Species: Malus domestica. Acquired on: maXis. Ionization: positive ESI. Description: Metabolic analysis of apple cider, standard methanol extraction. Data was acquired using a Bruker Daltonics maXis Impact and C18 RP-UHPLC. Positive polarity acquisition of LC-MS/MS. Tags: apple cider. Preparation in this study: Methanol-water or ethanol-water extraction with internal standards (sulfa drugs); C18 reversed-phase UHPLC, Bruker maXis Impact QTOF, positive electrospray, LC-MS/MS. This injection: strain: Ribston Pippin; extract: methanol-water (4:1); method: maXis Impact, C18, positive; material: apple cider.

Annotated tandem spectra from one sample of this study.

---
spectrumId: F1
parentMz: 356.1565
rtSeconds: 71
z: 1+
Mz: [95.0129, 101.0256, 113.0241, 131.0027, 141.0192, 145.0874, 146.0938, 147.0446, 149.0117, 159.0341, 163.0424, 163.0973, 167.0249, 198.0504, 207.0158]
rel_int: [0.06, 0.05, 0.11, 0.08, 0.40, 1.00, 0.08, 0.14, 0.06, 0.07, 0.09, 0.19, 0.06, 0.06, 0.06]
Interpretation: Ion C13H26NO10+, likely [M+NH4]+ of C13H22O10; structure open.
Peak assignments: 95.0129: C5H3O2+; 113.0241: C5H5O3+; 141.0192: C6H5O4+; 145.0874: C7H13O3+; 147.0446: C9H7O2+; 163.0973: C7H15O4+ (C6H11NO6 lost)

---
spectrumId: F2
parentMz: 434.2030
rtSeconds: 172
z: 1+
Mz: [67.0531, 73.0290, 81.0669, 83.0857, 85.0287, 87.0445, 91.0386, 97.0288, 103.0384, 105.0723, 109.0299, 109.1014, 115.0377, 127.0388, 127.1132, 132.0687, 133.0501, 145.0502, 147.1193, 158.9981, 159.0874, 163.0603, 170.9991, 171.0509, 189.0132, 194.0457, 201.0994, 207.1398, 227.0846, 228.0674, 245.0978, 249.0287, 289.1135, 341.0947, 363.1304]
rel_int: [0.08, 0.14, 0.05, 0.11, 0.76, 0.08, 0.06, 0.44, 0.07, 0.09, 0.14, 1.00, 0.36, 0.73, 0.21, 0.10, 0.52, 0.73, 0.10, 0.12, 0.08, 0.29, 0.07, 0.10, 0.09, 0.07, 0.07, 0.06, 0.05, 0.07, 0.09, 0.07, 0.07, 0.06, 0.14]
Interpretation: Ion C19H32NO10+, likely [M+NH4]+ of C19H28O10; structure open.
Peak assignments: 73.0290: C3H5O2+; 83.0857: C6H11+; 85.0287: C4H5O2+; 87.0445: C4H7O2+; 91.0386: C3H7O3+; 97.0288: C5H5O2+; 109.0299: C6H5O2+; 109.1014: C8H13+; 127.0388: C6H7O3+; 127.1132: C8H15O+; 133.0501: C5H9O4+; 145.0502: C6H9O4+; 163.0603: C6H11O5+; 171.0509: C4H11O7+; 194.0457: C9H8NO4+; 207.1398: C13H19O2+; 228.0674: C13H10NO3+; 289.1135: C9H21O10+ (C10H11N lost); 363.1304: C15H23O10+ (C4H9N lost)

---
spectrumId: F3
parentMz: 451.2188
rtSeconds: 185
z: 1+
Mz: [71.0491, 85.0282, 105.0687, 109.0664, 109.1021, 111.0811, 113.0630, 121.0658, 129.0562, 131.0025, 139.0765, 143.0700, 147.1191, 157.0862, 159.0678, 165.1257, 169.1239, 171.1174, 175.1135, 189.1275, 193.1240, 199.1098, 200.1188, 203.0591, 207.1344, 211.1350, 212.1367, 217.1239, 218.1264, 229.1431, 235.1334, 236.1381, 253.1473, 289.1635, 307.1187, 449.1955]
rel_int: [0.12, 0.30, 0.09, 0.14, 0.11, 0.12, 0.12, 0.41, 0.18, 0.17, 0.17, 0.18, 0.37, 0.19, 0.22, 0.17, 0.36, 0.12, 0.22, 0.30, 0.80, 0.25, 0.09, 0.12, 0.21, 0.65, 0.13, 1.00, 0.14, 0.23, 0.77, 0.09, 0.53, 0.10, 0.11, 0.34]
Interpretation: Ion C20H35O11+, likely [M+H]+ of C20H34O11; structure open.
Peak assignments: 71.0491: C4H7O+; 85.0282: C4H5O2+; 109.1021: C8H13+; 111.0811: C7H11O+; 121.0658: C8H9O+; 129.0562: C6H9O3+; 139.0765: C8H11O2+; 143.0700: C7H11O3+; 157.0862: C8H13O3+; 169.1239: C10H17O2+; 171.1174: C13H15+; 175.1135: C12H15O+; 189.1275: C13H17O+; 193.1240: C12H17O2+; 211.1350: C12H19O3+; 217.1239: C14H17O2+; 229.1431: C12H21O4+; 235.1334: C14H19O3+
Ranked candidates for C20H34O11 [M+H]+: 23% CC(CC=CCC(C)C(CC(=O)O)OC1OC(CO)C(O)C(O)C1O)C(O)CC(=O)O; 77% none of these

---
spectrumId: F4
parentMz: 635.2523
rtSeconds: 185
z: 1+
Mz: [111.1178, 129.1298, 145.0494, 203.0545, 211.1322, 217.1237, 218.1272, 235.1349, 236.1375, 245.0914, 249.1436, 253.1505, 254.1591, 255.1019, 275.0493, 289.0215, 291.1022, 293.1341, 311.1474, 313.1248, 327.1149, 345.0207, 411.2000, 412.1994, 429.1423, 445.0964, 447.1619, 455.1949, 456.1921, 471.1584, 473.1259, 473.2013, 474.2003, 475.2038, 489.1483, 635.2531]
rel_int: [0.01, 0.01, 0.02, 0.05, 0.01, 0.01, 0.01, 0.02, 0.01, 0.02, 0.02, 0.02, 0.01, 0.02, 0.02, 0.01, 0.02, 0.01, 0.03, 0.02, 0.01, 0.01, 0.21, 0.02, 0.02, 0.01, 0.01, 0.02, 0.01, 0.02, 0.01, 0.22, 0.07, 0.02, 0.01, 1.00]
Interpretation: Ion C26H44NaO16+, likely [M+Na]+ of C26H44O16; structure open.
Peak assignments: 111.1178: C8H15+; 145.0494: C6H9O4+; 203.0545: C6H12NaO6+; 211.1322: C10H20NaO3+; 217.1237: C14H17O2+; 235.1349: C14H19O3+; 289.0215: C10H9O10+; 293.1341: C23H17+; 311.1474: C14H24NaO6+; 313.1248: C22H17O2+; 411.2000: C19H32NaO8+; 473.1259: C18H26NaO13+ (C8H18O3 lost); 473.2013: C20H34NaO11+ (C6H10O5 lost); 489.1483: C17H29O16+ (C9H15Na lost); 635.2531: C26H44NaO16+ (precursor)
Ranked candidates for C26H44O16 [M+Na]+: 13% CC(CC=CCC(C)C(CC(=O)O)OC1OC(CO)C(O)C(O)C1O)C(CC(=O)O)OC1OC(CO)C(O)C(O)C1O; 87% none of these

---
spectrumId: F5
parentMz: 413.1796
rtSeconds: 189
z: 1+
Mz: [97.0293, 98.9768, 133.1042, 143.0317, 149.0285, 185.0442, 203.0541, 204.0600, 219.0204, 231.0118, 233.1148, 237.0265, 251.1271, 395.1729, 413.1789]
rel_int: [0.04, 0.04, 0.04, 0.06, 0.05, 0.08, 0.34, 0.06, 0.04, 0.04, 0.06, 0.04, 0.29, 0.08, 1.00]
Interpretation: Ion C18H30NaO9+, likely [M+Na]+ of C18H30O9; structure open.
Peak assignments: 97.0293: C5H5O2+; 143.0317: C4H8NaO4+; 203.0541: C6H12NaO6+; 231.0118: C6H8NaO8+ (C12H22O lost); 233.1148: C12H18NaO3+ (C6H12O6 lost); 237.0265: C7H9O9+ (C11H21Na lost); 251.1271: C12H20NaO4+ (C6H10O5 lost); 413.1789: C18H30NaO9+ (precursor)

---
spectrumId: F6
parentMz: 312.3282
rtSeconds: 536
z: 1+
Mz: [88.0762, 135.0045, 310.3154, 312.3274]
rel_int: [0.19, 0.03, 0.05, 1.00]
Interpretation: Composition C20H42NO+; not identified further.
Peak assignments: 88.0762: C4H10NO+; 312.3274: C20H42NO+ (precursor)
Ranked candidates for C20H41NO [M+H]+: 12% 4-hexadecylmorpholine, CCCCCCCCCCCCCCCCN1CCOCC1; 88% none of these
